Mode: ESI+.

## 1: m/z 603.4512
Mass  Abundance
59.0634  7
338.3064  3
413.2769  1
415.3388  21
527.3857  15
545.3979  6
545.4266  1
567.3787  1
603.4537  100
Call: Unknown. Eluted at 4.1 min.

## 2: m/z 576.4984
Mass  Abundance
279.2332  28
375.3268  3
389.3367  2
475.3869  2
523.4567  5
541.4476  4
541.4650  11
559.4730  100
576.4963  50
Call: Likely formula C36H62O4 ([M+NH4]+, ion C36H66NO4+). (p = 0.96). Eluted at 4.2 min.
Annotated peaks: 576.4963 C36H66NO4+ precursor; 559.4730 C36H63O4+; 541.4650 C36H61O3+; 279.2332 C18H31O2+

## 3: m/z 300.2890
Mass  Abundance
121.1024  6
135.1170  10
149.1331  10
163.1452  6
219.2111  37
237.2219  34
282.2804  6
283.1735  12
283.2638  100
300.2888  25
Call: The ion is C18H38NO2+. (p = 1.00). Eluted at 4.3 min.
Annotated peaks: 300.2888 C18H38NO2+ precursor; 283.2638 C18H35O2+; 282.2804 C18H36NO+; 237.2219 C16H29O+; 219.2111 C16H27+; 149.1331 C11H17+; 135.1170 C10H15+; 121.1024 C9H13+

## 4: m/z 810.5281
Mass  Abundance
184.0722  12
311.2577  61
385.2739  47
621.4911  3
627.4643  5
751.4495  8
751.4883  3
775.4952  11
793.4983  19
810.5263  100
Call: Likely formula C44H73O10P ([M+NH4]+, ion C44H77NO10P+). Likely class: Glycerophospholipids. (p = 0.95). Eluted at 4.4 min.
Annotated peaks: 810.5263 C44H77NO10P+ precursor; 793.4983 C44H74O10P+; 775.4952 C44H72O9P+; 751.4883 C42H72O9P+; 311.2577 C19H35O3+; 184.0722 C9H12O4+•

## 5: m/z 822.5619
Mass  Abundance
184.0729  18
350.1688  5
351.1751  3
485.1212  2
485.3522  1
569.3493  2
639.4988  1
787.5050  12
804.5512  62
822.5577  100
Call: No annotation. Eluted at 4.5 min.

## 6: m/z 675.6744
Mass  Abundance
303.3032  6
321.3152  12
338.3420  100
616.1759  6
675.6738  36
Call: The ion is C44H87N2O2+. (p = 0.98). Eluted at 4.5 min.
Annotated peaks: 675.6738 C44H87N2O2+ precursor; 338.3420 C22H44NO+; 321.3152 C22H41O+; 303.3032 C17H39N2O2+

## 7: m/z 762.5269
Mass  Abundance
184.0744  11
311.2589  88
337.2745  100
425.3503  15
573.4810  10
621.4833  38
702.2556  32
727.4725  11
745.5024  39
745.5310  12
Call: The ion is C40H77NO10P+. (p = 0.98). Eluted at 4.5 min.
Annotated peaks: 745.5310 C40H76NO9P+•; 745.5024 C40H74O10P+; 337.2745 C21H37O3+; 311.2589 C19H35O3+; 184.0744 C5H15NO4P+

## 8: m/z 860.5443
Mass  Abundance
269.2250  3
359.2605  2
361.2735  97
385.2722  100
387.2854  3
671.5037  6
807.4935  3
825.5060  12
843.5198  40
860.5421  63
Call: Tentative composition C48H79NO10P+. Eluted at 4.5 min.
Annotated peaks: 860.5421 C48H79NO10P+ precursor; 843.5198 C48H76O10P+; 825.5060 C48H74O9P+; 361.2735 C23H37O3+

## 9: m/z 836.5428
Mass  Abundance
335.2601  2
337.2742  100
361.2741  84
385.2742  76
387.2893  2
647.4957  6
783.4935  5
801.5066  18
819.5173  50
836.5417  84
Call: Likely formula C46H75O10P ([M+NH4]+, ion C46H79NO10P+). Likely class: Glycerophospholipids. (p = 0.99). Eluted at 4.6 min.
Annotated peaks: 836.5417 C46H79NO10P+ precursor; 819.5173 C46H76O10P+; 801.5066 C46H74O9P+; 783.4935 C46H72O8P+; 361.2741 C23H37O3+; 337.2742 C21H37O3+

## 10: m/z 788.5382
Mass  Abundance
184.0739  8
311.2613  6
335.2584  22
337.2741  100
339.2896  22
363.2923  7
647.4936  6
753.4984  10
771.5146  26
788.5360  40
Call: Likely formula C42H75O10P ([M+NH4]+, ion C42H79NO10P+). (p = 0.97). Eluted at 4.7 min.
Annotated peaks: 788.5360 C42H79NO10P+ precursor; 771.5146 C42H76O10P+; 647.4936 C39H67O7+; 339.2896 C21H39O3+; 337.2741 C21H37O3+; 335.2584 C21H35O3+; 184.0739 C5H15NO4P+

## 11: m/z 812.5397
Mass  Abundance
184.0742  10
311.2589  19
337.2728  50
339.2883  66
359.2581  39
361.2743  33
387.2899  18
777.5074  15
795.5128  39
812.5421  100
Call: Tentative composition C44H79NO10P+. Eluted at 4.7 min.
Annotated peaks: 812.5421 C44H79NO10P+ precursor; 777.5074 C44H74O9P+; 387.2899 C25H39O3+; 361.2743 C23H37O3+; 359.2581 C23H35O3+; 339.2883 C21H39O3+; 337.2728 C21H37O3+; 311.2589 C19H35O3+; 184.0742 C5H15NO4P+

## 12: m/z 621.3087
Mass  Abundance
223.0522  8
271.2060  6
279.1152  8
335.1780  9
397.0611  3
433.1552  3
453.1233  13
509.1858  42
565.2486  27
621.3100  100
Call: Likely formula C33H50O7P2 ([M+H]+, ion C33H51O7P2+). (p = 0.95). Eluted at 4.8 min.
Annotated peaks: 621.3100 C33H51O7P2+ precursor; 565.2486 C29H43O7P2+; 509.1858 C25H35O7P2+; 453.1233 C21H27O7P2+; 433.1552 C19H31O7P2+; 397.0611 C17H19O7P2+; 279.1152 C15H20O3P+; 271.2060 C19H27O+; 223.0522 C11H12O3P+
Chance of each structure for C33H50O7P2 [M+H]+: CC(C)(C)c1ccc(OP2OCC3(CO2)COP(=O)(Oc2ccc(C(C)(C)C)cc2C(C)(C)C)OC3)c(C(C)(C)C)c1 (30%); CC(C)(C)c1ccc(OP2(=O)OCC3(CO2)COP(=O)(c2ccc(C(C)(C)C)cc2C(C)(C)C)OC3)c(C(C)(C)C)c1 (in silico) (4%); other (66%)

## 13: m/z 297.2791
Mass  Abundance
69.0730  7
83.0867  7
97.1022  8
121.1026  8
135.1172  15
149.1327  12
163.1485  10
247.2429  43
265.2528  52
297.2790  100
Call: The ion is C19H37O2+. (p = 1.00). Eluted at 4.8 min.
Annotated peaks: 297.2790 C19H37O2+ precursor; 265.2528 C18H33O+; 247.2429 C18H31+; 163.1485 C12H19+; 149.1327 C11H17+; 135.1172 C10H15+; 97.1022 C7H13+; 83.0867 C6H11+

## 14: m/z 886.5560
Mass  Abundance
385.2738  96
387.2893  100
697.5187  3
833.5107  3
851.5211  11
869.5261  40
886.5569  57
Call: Likely formula C50H77O10P ([M+NH4]+, ion C50H81NO10P+). (p = 0.98). Eluted at 4.8 min.
Annotated peaks: 886.5569 C50H81NO10P+ precursor; 851.5211 C50H76O9P+; 387.2893 C25H39O3+

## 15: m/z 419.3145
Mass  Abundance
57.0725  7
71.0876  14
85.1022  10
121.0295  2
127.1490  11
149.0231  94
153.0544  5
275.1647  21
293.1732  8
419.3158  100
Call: The ion is C26H43O4+. (p = 0.99). Eluted at 4.9 min.
Annotated peaks: 419.3158 C26H43O4+ precursor; 275.1647 C17H23O3+; 153.0544 C8H9O3+; 149.0231 C8H5O3+; 127.1490 C9H19+; 85.1022 C6H13+

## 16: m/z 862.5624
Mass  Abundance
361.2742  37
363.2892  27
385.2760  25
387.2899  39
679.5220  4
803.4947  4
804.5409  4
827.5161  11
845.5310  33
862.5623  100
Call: Likely formula C48H77O10P ([M+NH4]+, ion C48H81NO10P+). Likely class: Glycerophospholipids. (p = 0.95). Eluted at 5.0 min.
Annotated peaks: 862.5623 C48H81NO10P+ precursor; 845.5310 C48H78O10P+; 679.5220 C44H72O3P+; 387.2899 C25H39O3+; 385.2760 C25H37O3+; 363.2892 C23H39O3+; 361.2742 C23H37O3+

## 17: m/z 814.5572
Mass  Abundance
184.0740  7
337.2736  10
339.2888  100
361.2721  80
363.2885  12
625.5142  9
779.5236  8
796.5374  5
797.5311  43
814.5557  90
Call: Likely formula C44H77O10P ([M+NH4]+, ion C44H81NO10P+). (p = 0.98). Eluted at 5.0 min.
Annotated peaks: 814.5557 C44H81NO10P+ precursor; 797.5311 C44H78O10P+; 779.5236 C44H76O9P+; 363.2885 C23H39O3+; 361.2721 C23H37O3+; 339.2888 C21H39O3+; 337.2736 C21H37O3+; 184.0740 C5H15NO4P+

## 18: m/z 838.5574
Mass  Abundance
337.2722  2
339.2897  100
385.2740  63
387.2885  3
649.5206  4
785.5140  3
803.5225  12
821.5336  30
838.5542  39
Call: Tentative composition C46H81NO10P+. Eluted at 5.0 min.
Annotated peaks: 838.5542 C46H81NO10P+ precursor; 821.5336 C46H78O10P+; 803.5225 C46H76O9P+; 339.2897 C21H39O3+

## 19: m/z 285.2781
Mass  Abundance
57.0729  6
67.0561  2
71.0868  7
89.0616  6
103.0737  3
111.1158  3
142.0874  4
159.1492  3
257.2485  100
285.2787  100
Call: The ion is C18H37O2+. Another ion of the same compound would help confirm this. (p = 0.94). Eluted at 5.1 min.
Annotated peaks: 285.2787 C18H37O2+ precursor; 257.2485 C16H33O2+

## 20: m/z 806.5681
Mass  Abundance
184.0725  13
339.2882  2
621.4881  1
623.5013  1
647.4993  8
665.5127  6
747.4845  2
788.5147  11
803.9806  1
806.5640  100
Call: Level 3: PC 38:6 | C46H80NO8P | [M+H]+. Eluted at 5.1 min.
Annotated peaks: 806.5640 C46H81NO8P+ precursor; 339.2882 C21H39O3+; 184.0725 C5H15NO4P+

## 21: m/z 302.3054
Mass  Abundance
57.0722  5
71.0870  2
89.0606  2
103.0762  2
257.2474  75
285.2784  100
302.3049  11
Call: The ion is C18H40NO2+. (p = 1.00). Eluted at 5.1 min.
Annotated peaks: 302.3049 C18H40NO2+ precursor; 285.2784 C18H37O2+; 257.2474 C16H33O2+

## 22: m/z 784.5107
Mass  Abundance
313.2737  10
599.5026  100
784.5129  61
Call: Level 3: PS 36:4 | C42H74NO10P | [M+H]+. Sum composition; the individual chains are not resolved. Eluted at 5.2 min.
Annotated peaks: 784.5129 C42H75NO10P+ precursor; 599.5026 C39H67O4+; 313.2737 C19H37O3+

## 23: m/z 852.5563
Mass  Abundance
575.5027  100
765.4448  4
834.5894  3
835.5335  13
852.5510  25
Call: Level 3: PI 34:2 | C43H79O13P | [M+NH4]+. Eluted at 5.2 min.
Annotated peaks: 835.5335 C43H80O13P+; 575.5027 C37H67O4+

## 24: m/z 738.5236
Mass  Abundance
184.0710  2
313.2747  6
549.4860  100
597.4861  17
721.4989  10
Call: Lipid: PG 32:1 (C38H73O10P, [M+NH4]+). Eluted at 5.3 min.
Annotated peaks: 721.4989 C38H74O10P+; 597.4861 C32H70O7P+; 549.4860 C35H65O4+; 313.2747 C19H37O3+

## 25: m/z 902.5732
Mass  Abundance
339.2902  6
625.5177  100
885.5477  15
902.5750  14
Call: Likely formula C47H81O13P ([M+NH4]+, ion C47H85NO13P+). (p = 1.00). Eluted at 5.3 min.
Annotated peaks: 902.5750 C47H85NO13P+ precursor; 885.5477 C47H82O13P+; 339.2902 C21H39O3+

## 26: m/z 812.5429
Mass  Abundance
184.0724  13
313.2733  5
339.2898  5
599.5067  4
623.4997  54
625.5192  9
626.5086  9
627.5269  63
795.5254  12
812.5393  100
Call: Fragments are those of a phosphatidylglycerol (or its isomer BMP). Mass fits PG 38:6, C44H75O10P, as [M+NH4]+. Eluted at 5.3 min.
Annotated peaks: 812.5393 C44H79NO10P+ precursor; 599.5067 C39H67O4+; 339.2898 C21H39O3+; 313.2733 C19H37O3+

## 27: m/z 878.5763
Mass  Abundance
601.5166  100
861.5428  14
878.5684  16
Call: Likely formula C45H81O13P ([M+NH4]+, ion C45H85NO13P+). (p = 0.95). Eluted at 5.3 min.
Annotated peaks: 878.5684 C45H85NO13P+ precursor; 601.5166 C39H69O4+

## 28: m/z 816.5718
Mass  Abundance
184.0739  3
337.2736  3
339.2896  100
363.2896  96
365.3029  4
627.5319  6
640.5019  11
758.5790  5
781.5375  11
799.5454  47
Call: Likely formula C44H79O10P ([M+NH4]+, ion C44H83NO10P+). (p = 0.97). Eluted at 5.3 min.
Annotated peaks: 799.5454 C44H80O10P+; 781.5375 C44H78O9P+; 363.2896 C23H39O3+; 339.2896 C21H39O3+

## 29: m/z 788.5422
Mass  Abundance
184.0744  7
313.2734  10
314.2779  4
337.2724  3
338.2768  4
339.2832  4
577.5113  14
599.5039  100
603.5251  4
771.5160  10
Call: Lipid: PG 36:4 (C42H75O10P, [M+NH4]+). Eluted at 5.4 min.
Annotated peaks: 771.5160 C42H76O10P+; 599.5039 C39H67O4+; 313.2734 C19H37O3+

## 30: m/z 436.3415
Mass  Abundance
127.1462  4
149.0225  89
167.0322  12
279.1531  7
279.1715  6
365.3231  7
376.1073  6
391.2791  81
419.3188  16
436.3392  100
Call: Not annotated. Eluted at 5.4 min.

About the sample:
Method: positive mode
Run type: pooled QC
Study: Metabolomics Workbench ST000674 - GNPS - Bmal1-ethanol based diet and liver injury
